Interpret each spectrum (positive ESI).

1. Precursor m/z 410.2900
109.1013: 205 "C8H13+", 121.1011: 176 "C9H13+", 123.0440: 184 "C7H7O2+", 189.1638: 459 "C14H21+", 198.1123: 249 "C10H16NO3+", 210.1124: 183 "C11H16NO3+", 311.2003: 217 "C21H27O2+ (C2H13NO3 lost)", 329.2108: 908 "C21H29O3+ (C2H11NO2 lost)", 347.2213: 1000 "C21H31O4+ (C2H9NO lost)", 365.2324: 360 "C21H33O5+ (C2H7N lost)"
Identity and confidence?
Composition C23H40NO5+; not identified further. Likely class: Prenol lipids. tR 3.9 min.

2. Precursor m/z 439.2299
125.0210: 138 "C4H6NaO3+", 319.1877: 1000 "C17H28NaO4+", 320.1912: 113, 403.2088: 759, 404.2121: 103, 420.2078: 37, 421.2196: 301 "C21H34NaO7+ (H2O lost)", 422.2225: 48, 439.2297: 709 "C21H36NaO8+ (precursor)"
What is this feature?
Ion C21H36NaO8+, likely [M+Na]+ of C21H36O8; structure open. tR 3.7 min.
Ranked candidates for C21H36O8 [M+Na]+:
- CC1CC2(CO2)C(O)C(C)C(O)C(C)C(=O)OC(C(C)O)C(C)C(O)C(C)C1=O 0.12
- CCC1OC(=O)C(C)C(O)C(C)C(=O)C(C)(O)CC(C)C(=O)C(C)C(O)C1(C)O (in silico) 0.04
- none of these 0.84

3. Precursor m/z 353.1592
85.0284: 412 "C4H5O2+", 119.0856: 364 "C9H11+", 161.0961: 807 "C11H13O+", 175.1118: 470 "C12H15O+", 177.1274: 755 "C12H17O+", 179.1067: 532 "C11H15O2+", 271.1330: 447 "C17H19O3+ (CH6O4 lost)", 272.0681: 393, 299.1277: 451 "C18H19O4+ (3 H2O lost)", 317.1382: 1000 "C18H21O5+ (2 H2O lost)"
Identity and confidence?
Ion C18H25O7+, likely [M+H]+ of C18H24O7; structure open. tR 4.2 min.

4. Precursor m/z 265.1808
109.1013: 335 "C8H13+", 133.1013: 471 "C10H13+", 139.0755: 372 "C8H11O2+", 159.1169: 971 "C12H15+", 161.0962: 480 "C11H13O+", 167.1068: 385 "C10H15O2+ (C6H10O lost)", 179.1068: 548 "C11H15O2+ (C5H10O lost)", 187.1483: 469 "C14H19+ (C2H6O3 lost)", 201.1639: 336 "C15H21+ (CH2O2 + H2O lost)", 247.1694: 1000 "C16H23O2+ (H2O lost)"
Which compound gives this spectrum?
Composition C16H25O3+; not identified further. tR 4.1 min.

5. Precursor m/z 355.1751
133.1012: 213 "C10H13+", 145.1012: 749 "C11H13+", 159.1168: 551 "C12H15+", 161.0961: 278 "C11H13O+", 177.1275: 470 "C12H17O+", 179.1066: 492 "C11H15O2+", 205.1223: 1000 "C13H17O2+", 223.1327: 720 "C13H19O3+", 301.1433: 299 "C18H21O4+ (3 H2O lost)", 319.1537: 346 "C18H23O5+ (2 H2O lost)"
Best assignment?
Ion C18H27O7+, likely [M+H]+ of C18H26O7; structure open. tR 4.1 min.

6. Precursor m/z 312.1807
95.0855: 522 "C7H11+", 151.0728: 163, 153.0546: 1000 "C8H9O3+", 168.1019: 309 "C9H14NO2+", 213.1272: 110 "C15H17O+ (CH9NO4 lost)", 241.1231: 100 "C16H17O2+ (H9NO3 lost)", 256.1807: 99, 259.1332: 100 "C16H19O3+ (2 H2O + NH3 lost)", 293.2151: 108, 295.1543: 285 "C16H23O5+ (NH3 lost)"
Which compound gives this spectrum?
Composition C16H26NO5+; not identified further. tR 4.2 min.

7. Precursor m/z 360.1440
145.1012: 140 "C11H13+", 173.1325: 98 "C13H17+", 226.1075: 149 "C11H16NO4+", 231.0651: 115 "C13H11O4+", 247.0600: 166 "C13H11O5+", 257.0444: 600 "C14H9O5+", 272.0806: 100, 275.0551: 221 "C14H11O6+ (C5H11N lost)", 342.1342: 185 "C19H20NO5+ (H2O lost)", 360.1443: 1000 "C19H22NO6+ (precursor)"
Annotation?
Ion C19H22NO6+, likely [M+H]+ of C19H21NO6; structure open. tR 4.2 min.

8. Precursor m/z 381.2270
123.0441: 90 "C7H7O2+", 137.0597: 88 "C8H9O2+", 141.0546: 186 "C7H9O3+", 147.1168: 153 "C11H15+", 151.0753: 73 "C9H11O2+", 169.0496: 118 "C8H9O4+", 179.0703: 249 "C10H11O3+", 197.0809: 1000 "C10H13O4+", 215.0913: 141 "C10H15O5+", 223.0962: 80 "C12H15O4+"
What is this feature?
Composition C21H33O6+; not identified further. tR 4.1 min.

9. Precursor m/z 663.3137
163.0365: 63 "C7H8NaO3+", 203.1043: 145 "C11H16NaO2+", 343.1513: 1000 "C18H24NaO5+", 344.1547: 112
What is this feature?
Composition C36H48NaO10+; not identified further. tR 3.9 min.

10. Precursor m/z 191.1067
91.0542: 61 "C7H7+", 131.0856: 1000 "C10H11+ (C2H4O2 lost)", 132.0887: 72, 145.1012: 501 "C11H13+ (CH2O2 lost)", 148.1121: 56, 151.0391: 156, 164.0647: 70, 173.0961: 152 "C12H13O+ (H2O lost)", 174.0550: 432, 191.1062: 732 "C12H15O2+ (precursor)"
Which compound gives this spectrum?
Composition C12H15O2+; not identified further. tR 3.8 min.

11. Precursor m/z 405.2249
86.0964: 11, 163.0368: 9, 247.1671: 9, 264.1655: 9, 265.1776: 76 "C14H26NaO3+", 266.1812: 8, 349.0989: 8, 387.2143: 355 "C21H32NaO5+ (H2O lost)", 388.2179: 53, 405.2246: 1000 "C21H34NaO6+ (precursor)"
What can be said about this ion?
Ion C21H34NaO6+, likely [M+Na]+ of C21H34O6; structure open. Likely class: Prenol lipids. tR 3.7 min.

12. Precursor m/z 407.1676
98.0601: 30, 185.0421: 38, 275.1255: 55 "C14H20NaO4+", 357.1307: 89, 375.1413: 1000 "C18H24NaO7+ (CH4O lost)", 376.1447: 137, 389.1951: 72, 407.1640: 373 "C19H28NaO8+ (precursor)"
Identity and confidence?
Ion C19H28NaO8+, likely [M+Na]+ of C19H28O8; structure open. tR 4.2 min.

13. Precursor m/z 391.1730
57.0702: 34, 71.0856: 51 "C5H11+", 149.0234: 319 "C8H5O3+", 167.0339: 42 "C8H7O4+", 287.1256: 32, 336.0041: 61, 345.0164: 37, 359.1464: 1000 "C18H24NaO6+ (CH4O lost)", 360.1499: 116, 391.1708: 501 "C19H28NaO7+ (precursor)"
Which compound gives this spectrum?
Ion C19H28NaO7+, likely [M+Na]+ of C19H28O7; structure open. tR 4.3 min.

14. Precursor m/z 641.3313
123.0441: 81 "C7H7O2+", 145.1011: 50 "C11H13+", 163.1117: 166 "C11H15O+", 181.1223: 186 "C11H17O2+", 257.1539: 71 "C17H21O2+", 267.1382: 140 "C18H19O2+", 285.1486: 194 "C18H21O3+", 303.1589: 275 "C18H23O4+", 321.1695: 1000 "C18H25O5+", 322.1731: 99
What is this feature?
Composition C36H49O10+; not identified further. tR 3.9 min.

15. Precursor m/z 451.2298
185.0421: 33, 247.1667: 25, 289.1774: 33, 319.1879: 114 "C17H28NaO4+", 349.1982: 25, 401.1932: 45, 419.2038: 1000 "C21H32NaO7+ (CH4O lost)", 420.2072: 140, 433.1751: 43, 451.2318: 646 "C22H36NaO8+ (precursor)"
What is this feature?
Ion C22H36NaO8+, likely [M+Na]+ of C22H36O8; structure open. tR 4.2 min.

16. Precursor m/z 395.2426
109.1012: 319 "C8H13+", 121.1012: 372 "C9H13+", 139.0390: 323 "C7H7O3+", 145.1011: 319 "C11H13+", 153.0547: 532 "C8H9O3+", 187.1481: 351 "C14H19+", 197.0808: 1000 "C10H13O4+", 359.2220: 391 "C22H31O4+ (2 H2O lost)", 377.1909: 344, 395.2414: 400 "C22H35O6+ (precursor)"
What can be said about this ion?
Tentative composition C22H35O6+. tR 3.8 min.

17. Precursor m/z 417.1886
134.0965: 15, 187.1483: 11 "C14H19+", 247.1668: 29 "C14H24NaO2+", 263.1608: 11, 345.2057: 17, 377.1568: 16 "C18H26NaO7+ (C3H4 lost)", 381.1670: 26, 399.1775: 247 "C21H28NaO6+ (H2O lost)", 400.1810: 37, 417.1864: 1000 "C21H30NaO7+ (precursor)"
Which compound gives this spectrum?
Ion C21H30NaO7+, likely [M+Na]+ of C21H30O7; structure open. tR 4.0 min.

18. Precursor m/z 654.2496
180.1019: 25, 278.0501: 155, 362.0714: 24, 439.1339: 80, 442.0851: 20, 456.1499: 52 "C19H21F3N5O5+", 457.1447: 1000, 458.1470: 174, 636.2389: 70 "C28H33F3N7O7+ (H2O lost)"
Best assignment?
Ion C28H35F3N7O8+; neutral C28H34F3N7O8, RDBE 14; structure open. tR 3.9 min.

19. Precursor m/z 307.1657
72.0808: 118 "C4H10N+", 86.0964: 107 "C5H12N+", 120.0808: 60 "C8H10N+", 154.0861: 48 "C8H12NO2+", 161.0961: 41 "C11H13O+", 176.0704: 47 "C10H10NO2+", 190.0863: 64 "C11H12NO2+", 271.1425: 47, 289.1545: 254 "C16H21N2O3+ (H2O lost)", 307.1651: 1000 "C16H23N2O4+ (precursor)"
Best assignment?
Tentative composition C16H23N2O4+. tR 3.9 min.

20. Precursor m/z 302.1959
87.0441: 189 "C4H7O2+", 90.0550: 994 "C3H8NO2+", 95.0856: 214 "C7H11+", 97.1012: 548 "C7H13+", 125.0962: 833 "C8H13O+", 139.1118: 174 "C9H15O+", 167.1431: 1000 "C11H19O+", 195.1381: 219 "C12H19O2+", 279.1190: 198, 284.1857: 304 "C15H26NO4+ (H2O lost)"
Identity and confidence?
Ion C15H28NO5+, likely [M+H]+ of C15H27NO5; structure open. Likely class: Carboxylic acids and derivatives. tR 4.2 min.

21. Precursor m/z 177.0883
55.0294: 17 "C2H3N2+", 69.0448: 162 "C3H5N2+", 82.0400: 19 "C3H4N3+ (C4H5N3 lost)", 96.0556: 123 "C4H6N3+ (C3H3N3 lost)", 119.0492: 31, 123.0665: 37 "C5H7N4+ (C2H2N2 lost)", 136.0621: 14 "C5H6N5+ (C2H3N lost)", 148.0617: 26 "C6H6N5+ (CH3N lost)", 150.0777: 20 "C6H8N5+ (HCN lost)", 177.0884: 1000 "C7H9N6+ (precursor)"
Identity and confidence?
Tentative composition C7H9N6+. tR 3.8 min.

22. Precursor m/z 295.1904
81.0699: 68 "C6H9+", 85.0648: 302 "C5H9O+", 105.0700: 173 "C8H9+", 111.0441: 158 "C6H7O2+", 129.0546: 1000 "C6H9O3+", 147.1169: 654 "C11H15+", 148.1202: 45, 165.1275: 201 "C11H17O+", 193.1226: 54 "C12H17O2+", 295.1898: 82 "C17H27O4+ (precursor)"
Which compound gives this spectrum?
Ion C17H27O4+, likely [M+H]+ of C17H26O4; structure open. tR 3.8 min.

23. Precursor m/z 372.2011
145.1012: 401 "C11H13+", 161.0961: 591 "C11H13O+", 177.1275: 582 "C12H17O+", 179.1067: 858 "C11H15O2+", 205.1224: 613 "C13H17O2+", 223.1327: 732 "C13H19O3+", 283.1330: 436 "C18H19O3+ (H11NO4 lost)", 301.1435: 749 "C18H21O4+ (H9NO3 lost)", 319.1539: 1000 "C18H23O5+ (2 H2O + NH3 lost)", 337.1642: 750 "C18H25O6+ (H2O + NH3 lost)"
Identity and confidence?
Composition C18H30NO7+; not identified further. tR 4.0 min.

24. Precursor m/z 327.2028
58.0654: 1000 "C3H8N+", 86.0964: 94 "C5H12N+", 171.1492: 205 "C9H19N2O+", 199.1442: 209 "C10H19N2O2+", 210.1601: 79 "C11H20N3O+", 214.1186: 613 "C9H16N3O3+", 224.1393: 206 "C11H18N3O2+", 238.1550: 301 "C12H20N3O2+ (C3H7NO2 lost)", 242.1498: 74 "C11H20N3O3+ (C4H7NO lost)", 327.2020: 249 "C15H27N4O4+ (precursor)"
Which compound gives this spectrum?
Ion C15H27N4O4+, likely [M+H]+ of C15H26N4O4; structure open. Likely class: Carboxylic acids and derivatives. tR 4.2 min.

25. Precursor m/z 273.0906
86.0964: 198 "C5H12N+", 160.1332: 68, 169.0972: 65 "C8H13N2O2+", 184.0791: 703 "C9H14NOS+ (C2H3NO3 lost)", 199.0901: 179 "C9H15N2OS+ (C2H2O3 lost)", 227.0849: 1000 "C10H15N2O2S+ (CH2O2 lost)", 228.0878: 72, 230.0845: 142 "C10H16NO3S+ (HNCO lost)", 245.0444: 155, 245.0962: 58 "C10H17N2O3S+ (CO lost)"
What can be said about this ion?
Ion C11H17N2O4S+, likely [M+H]+ of C11H16N2O4S; structure open. Likely class: Carboxylic acids and derivatives. tR 3.8 min.

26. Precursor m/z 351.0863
287.0702: 94 "C19H11O3+ (CH2O2 + H2O lost)", 304.0730: 142 "C19H12O4+•", 305.0802: 115 "C19H13O4+ (CH2O2 lost)", 315.0652: 160 "C20H11O4+ (2 H2O lost)", 316.0711: 46, 333.0756: 1000 "C20H13O5+ (H2O lost)", 334.0790: 133, 351.0862: 494 "C20H15O6+ (precursor)"
What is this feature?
Ion C20H15O6+, likely [M+H]+ of C20H14O6; structure open. tR 3.7 min.
Ranked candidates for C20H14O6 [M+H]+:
- 4,7,8,9,10-pentahydroxy-8,9-dihydro-7H-perylen-3-one, O=C1C=Cc2c3ccc(O)c4c3c(c3ccc(O)c1c23)C(O)C(O)C4O 0.23
- Stemphyltoxin II, O=C1CCC2(O)c3c(ccc(O)c31)-c1ccc(O)c3c1C2C1OC1C3=O 0.20
- Alteichin, O=C1CC(O)C2c3c(ccc(O)c31)-c1ccc(O)c3c1C2(O)C=CC3=O 0.16
- none of these 0.41

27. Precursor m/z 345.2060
87.0441: 268 "C4H7O2+", 109.1012: 209 "C8H13+", 145.1012: 449 "C11H13+", 159.1169: 225 "C12H15+", 187.1482: 1000 "C14H19+", 201.1639: 429 "C15H21+", 229.1586: 333 "C16H21O+", 309.1846: 197 "C21H25O2+ (2 H2O lost)", 327.1954: 441 "C21H27O3+ (H2O lost)", 345.2061: 980 "C21H29O4+ (precursor)"
Best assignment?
Composition C21H29O4+; not identified further. tR 3.7 min.

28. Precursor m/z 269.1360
138.0550: 108, 162.0912: 22, 163.0726: 962 "C8H12NaO2+", 164.0771: 30, 177.0883: 1000 "C9H14NaO2+ (C3H8O3 lost)", 178.0924: 39, 207.0989: 203 "C10H16NaO3+ (C2H6O2 lost)", 222.1126: 24, 225.0313: 159
Annotation?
Composition C12H22NaO5+; not identified further. This ion alone may not settle the call. tR 3.8 min.

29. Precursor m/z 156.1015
69.0700: 112 "C5H9+ (C3H5NO2 lost)", 83.0128: 110 "C4H3O2+ (C4H11N lost)", 83.0855: 215 "C6H11+ (C2H3NO2 lost)", 86.0964: 178 "C5H12N+ (C3H2O2 lost)", 97.0284: 177 "C5H5O2+ (C3H9N lost)", 100.0393: 109 "C4H6NO2+ (C4H8 lost)", 111.0805: 153 "C7H11O+ (CH3NO lost)", 128.1070: 506 "C7H14NO+ (CO lost)", 139.0754: 107 "C8H11O2+ (NH3 lost)", 156.1019: 1000 "C8H14NO2+ (precursor)"
Identity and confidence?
Composition C8H14NO2+; not identified further. Possibly formed in the source. tR 4.1 min.

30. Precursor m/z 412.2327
145.1012: 473 "C11H13+", 159.1169: 444 "C12H15+", 173.1325: 541 "C13H17+", 187.1481: 529 "C14H19+", 215.1431: 650 "C15H19O+", 233.1536: 631 "C15H21O2+", 261.1485: 568 "C16H21O3+", 341.1746: 728 "C21H25O4+ (H9NO3 lost)", 359.1852: 1000 "C21H27O5+ (2 H2O + NH3 lost)", 377.1958: 498 "C21H29O6+ (H2O + NH3 lost)"
Identity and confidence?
Ion C21H34NO7+, likely [M+NH4]+ of C21H30O7; structure open. tR 4.3 min.

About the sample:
Species: Alternaria
Acquired on: Q Exactive
Preparation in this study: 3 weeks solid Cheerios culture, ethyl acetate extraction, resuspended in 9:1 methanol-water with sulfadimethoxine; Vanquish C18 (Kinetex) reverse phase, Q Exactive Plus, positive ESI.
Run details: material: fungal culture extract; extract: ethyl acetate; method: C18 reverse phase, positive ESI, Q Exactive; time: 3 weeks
Data set: Chemical and Genetic Fungal Diversity
Keywords: LCMS, ALTERNARIA
